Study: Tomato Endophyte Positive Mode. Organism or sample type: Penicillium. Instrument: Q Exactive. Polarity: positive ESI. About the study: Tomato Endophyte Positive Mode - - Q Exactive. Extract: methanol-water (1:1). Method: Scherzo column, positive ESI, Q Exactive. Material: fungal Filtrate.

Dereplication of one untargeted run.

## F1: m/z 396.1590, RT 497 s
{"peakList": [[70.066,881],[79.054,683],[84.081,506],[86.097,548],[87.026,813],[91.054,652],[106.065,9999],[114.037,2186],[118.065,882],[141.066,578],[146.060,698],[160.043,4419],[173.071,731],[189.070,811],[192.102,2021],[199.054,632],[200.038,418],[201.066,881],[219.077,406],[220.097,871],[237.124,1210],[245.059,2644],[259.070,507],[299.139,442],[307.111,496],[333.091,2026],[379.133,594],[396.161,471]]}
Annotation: Ion C18H26N3O5S+, likely [M+H]+ of C18H25N3O5S; structure open. Class: Carboxylic acids and derivatives. (p = 0.92).
Chance of each structure for C18H25N3O5S [M+H]+: CCOC(=O)C(NC(=O)C(N)c1ccccc1)C1NC(C(=O)O)C(C)(C)S1 (in silico) 22%; other 78%
Peak formulas, by exact mass: 70.066 C4H8N+; 79.054 C6H7+; 84.081 C5H10N+; 86.097 C5H12N+; 87.026 C4H7S+; 91.054 C7H7+; 106.065 C7H8N+; 114.037 C5H8NS+; 118.065 C8H8N+; 141.066 C6H9N2O2+; 146.060 C9H8NO+; 160.043 C6H10NO2S+; 173.071 C10H9N2O+; 192.102 C11H14NO2+; 200.038 C8H10NO3S+; 201.066 C11H9N2O2+; 219.077 C11H11N2O3+; 220.097 C12H14NO3+; 237.124 C12H17N2O3+; 245.059 C9H13N2O4S+; 299.139 C17H19N2O3+ (loss of CH7NO2S); 307.111 C15H19N2O3S+ (loss of C3H7NO2); 333.091 C16H17N2O4S+ (loss of C2H9NO); 379.133 C18H23N2O5S+ (loss of NH3); 396.161 precursor

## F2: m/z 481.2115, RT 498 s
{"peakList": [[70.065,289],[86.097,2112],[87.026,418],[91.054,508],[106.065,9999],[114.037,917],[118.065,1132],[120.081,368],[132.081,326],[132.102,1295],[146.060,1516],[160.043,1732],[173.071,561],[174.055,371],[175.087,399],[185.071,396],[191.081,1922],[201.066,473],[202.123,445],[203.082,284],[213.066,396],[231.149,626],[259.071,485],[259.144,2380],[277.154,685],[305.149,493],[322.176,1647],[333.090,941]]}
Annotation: Ion C22H33N4O6S+, likely [M+H]+ of C22H32N4O6S; structure open. (p = 0.98).
Chance of each structure: CC(C)CC(NC(=O)C(NC(=O)C(N)c1ccccc1)C1NC(C(=O)O)C(C)(C)S1)C(=O)O as [M+H]+ (in silico) 14%; Pivampicillin, CC(C)(C)C(=O)OCOC(=O)C1N2C(=O)C(NC(=O)C(N)c3ccccc3)C2SC1(C)C as [M+NH4]+ 5%; other 81%
Peak formulas, by exact mass: 86.097 C5H12N+; 87.026 C4H7S+; 91.054 C7H7+; 106.065 C7H8N+; 114.037 C5H8NS+; 118.065 C8H8N+; 132.102 C6H14NO2+; 146.060 C9H8NO+; 160.043 C6H10NO2S+; 173.071 C10H9N2O+; 191.081 C10H11N2O2+; 202.123 C13H16NO+; 231.149 C14H19N2O+; 259.144 C15H19N2O2+; 277.154 C15H21N2O3+; 305.149 C16H21N2O4+; 322.176 C16H24N3O4+; 333.090 C16H17N2O4S+

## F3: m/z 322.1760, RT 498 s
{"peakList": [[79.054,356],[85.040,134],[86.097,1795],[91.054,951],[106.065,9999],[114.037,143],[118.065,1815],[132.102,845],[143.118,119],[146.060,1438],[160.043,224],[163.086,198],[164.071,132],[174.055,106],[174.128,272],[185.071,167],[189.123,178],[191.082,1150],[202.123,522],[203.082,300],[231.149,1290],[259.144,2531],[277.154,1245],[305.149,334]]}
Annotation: The ion is C16H24N3O4+. (p = 0.99) Co-elutes with F2, which gives this ion as a fragment: possibly formed in the source.
Peak formulas, by exact mass: 86.097 C5H12N+; 91.054 C7H7+; 106.065 C7H8N+; 118.065 C8H8N+; 132.102 C6H14NO2+; 146.060 C9H8NO+; 191.082 C10H11N2O2+; 202.123 C13H16NO+; 231.149 C14H19N2O+ (loss of C2H5NO3); 259.144 C15H19N2O2+ (loss of CH5NO2); 277.154 C15H21N2O3+ (loss of CH3NO)

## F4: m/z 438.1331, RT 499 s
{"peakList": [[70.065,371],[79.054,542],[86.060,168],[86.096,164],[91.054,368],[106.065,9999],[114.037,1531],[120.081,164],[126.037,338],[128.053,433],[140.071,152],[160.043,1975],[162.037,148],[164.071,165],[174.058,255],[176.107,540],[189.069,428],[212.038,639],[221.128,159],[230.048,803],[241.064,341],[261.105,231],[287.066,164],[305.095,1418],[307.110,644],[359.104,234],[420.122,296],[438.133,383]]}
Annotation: Ion C19H24N3O7S+, likely [M+H]+ of C19H23N3O7S; structure open. (p = 0.97).
Peak formulas, by exact mass: 79.054 C6H7+; 106.065 C7H8N+; 114.037 C5H8NS+; 128.053 C6H10NS+; 160.043 C6H10NO2S+; 176.107 C11H14NO+; 212.038 C9H10NO3S+; 230.048 C9H12NO4S+; 305.095 C15H17N2O3S+; 307.110 C15H19N2O3S+; 438.133 precursor

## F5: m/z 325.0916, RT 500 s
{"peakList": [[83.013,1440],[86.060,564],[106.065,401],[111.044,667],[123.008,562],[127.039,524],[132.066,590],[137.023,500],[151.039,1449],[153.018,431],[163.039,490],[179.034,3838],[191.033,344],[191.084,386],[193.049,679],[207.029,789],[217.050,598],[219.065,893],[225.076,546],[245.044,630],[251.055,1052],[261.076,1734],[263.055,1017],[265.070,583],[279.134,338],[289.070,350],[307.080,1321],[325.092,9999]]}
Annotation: Ion C15H17O8+, likely [M+H]+ of C15H16O8; structure open. (p = 0.86).
Peak formulas, by exact mass: 83.013 C4H3O2+; 111.044 C6H7O2+; 127.039 C6H7O3+; 137.023 C7H5O3+; 151.039 C8H7O3+; 153.018 C7H5O4+; 163.039 C9H7O3+; 179.034 C9H7O4+; 191.033 C10H7O4+; 193.049 C10H9O4+; 207.029 C10H7O5+; 217.050 C12H9O4+; 219.065 C12H11O4+; 225.076 C11H13O5+; 245.044 C13H9O5+ (loss of C2H8O3); 251.055 C12H11O6+ (loss of C3H6O2); 261.076 C14H13O5+ (loss of CH2O2 + H2O); 263.055 C13H11O6+ (loss of C2H6O2); 265.070 C13H13O6+ (loss of C2H4O2); 289.070 C15H13O6+ (loss of 2 H2O); 307.080 C15H15O7+ (loss of H2O); 325.092 precursor

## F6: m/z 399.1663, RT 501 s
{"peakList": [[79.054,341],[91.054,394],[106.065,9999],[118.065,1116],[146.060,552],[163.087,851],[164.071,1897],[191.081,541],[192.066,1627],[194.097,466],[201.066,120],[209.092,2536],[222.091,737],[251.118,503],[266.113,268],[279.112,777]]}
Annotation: Ion C20H23N4O5+, likely [M+H]+ of C20H22N4O5; structure open. (p = 0.99).
Chance of each structure for C20H22N4O5 [M+H]+: NC(C(=O)NCC(=O)NC(C(=O)NCC(=O)O)c1ccccc1)c1ccccc1 (in silico) 13%; other 87%
Peak formulas, by exact mass: 106.065 C7H8N+; 118.065 C8H8N+; 146.060 C9H8NO+; 163.087 C9H11N2O+; 164.071 C9H10NO2+; 191.081 C10H11N2O2+; 192.066 C10H10NO3+; 194.097 C14H12N+; 209.092 C10H13N2O3+; 222.091 C15H12NO+; 251.118 C16H15N2O+; 279.112 C17H15N2O2+

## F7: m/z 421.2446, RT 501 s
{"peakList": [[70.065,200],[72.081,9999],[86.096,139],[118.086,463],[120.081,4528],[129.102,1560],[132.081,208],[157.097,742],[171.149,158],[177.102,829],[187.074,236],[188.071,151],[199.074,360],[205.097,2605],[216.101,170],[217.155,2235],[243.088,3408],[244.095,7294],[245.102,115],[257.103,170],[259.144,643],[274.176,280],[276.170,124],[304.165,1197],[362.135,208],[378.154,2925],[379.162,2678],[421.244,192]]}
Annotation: Ion C21H33N4O5+, likely [M+H]+ of C21H32N4O5; structure open. Class: Polypeptides. (p = 0.97).
Chance of each structure for C21H32N4O5 [M+H]+: CC(C)C(NC(=O)C(NC(=O)CNC(=O)C(N)Cc1ccccc1)C(C)C)C(=O)O (in silico) 19%; other 81%
Peak formulas, by exact mass: 72.081 C4H10N+; 118.086 C5H12NO2+; 120.081 C8H10N+; 129.102 C6H13N2O+; 157.097 C7H13N2O2+; 177.102 C10H13N2O+; 205.097 C11H13N2O2+; 217.155 C10H21N2O3+; 244.095 C12H12N4O2+•; 259.144 C15H19N2O2+; 304.165 C16H22N3O3+; 421.244 precursor

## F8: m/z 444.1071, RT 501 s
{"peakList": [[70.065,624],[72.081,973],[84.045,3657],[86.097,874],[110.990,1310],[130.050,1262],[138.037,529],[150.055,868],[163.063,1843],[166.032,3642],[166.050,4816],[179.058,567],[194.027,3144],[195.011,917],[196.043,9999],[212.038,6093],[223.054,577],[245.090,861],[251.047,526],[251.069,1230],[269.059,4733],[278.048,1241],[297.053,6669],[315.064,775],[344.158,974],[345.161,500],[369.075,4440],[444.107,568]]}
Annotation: Ion C17H22N3O9S+, likely [M+H]+ of C17H21N3O9S; structure open. Class: Carboxylic acids and derivatives. (p = 0.92).
Peak formulas, by exact mass: 70.065 C4H8N+; 72.081 C4H10N+; 84.045 C4H6NO+; 86.097 C5H12N+; 110.990 C5H3OS+; 130.050 C5H8NO3+; 138.037 C7H8NS+; 150.055 C8H8NO2+; 163.063 C9H9NO2+•; 166.032 C8H8NOS+; 166.050 C8H8NO3+; 194.027 C9H8NO2S+; 195.011 C9H7O3S+; 196.043 C9H10NO2S+; 212.038 C9H10NO3S+; 223.054 C10H11N2O2S+; 269.059 C11H13N2O4S+; 278.048 C13H12NO4S+; 297.053 C12H13N2O5S+; 315.064 C12H15N2O6S+; 369.075 C15H17N2O7S+ (loss of C2H5NO2); 444.107 precursor
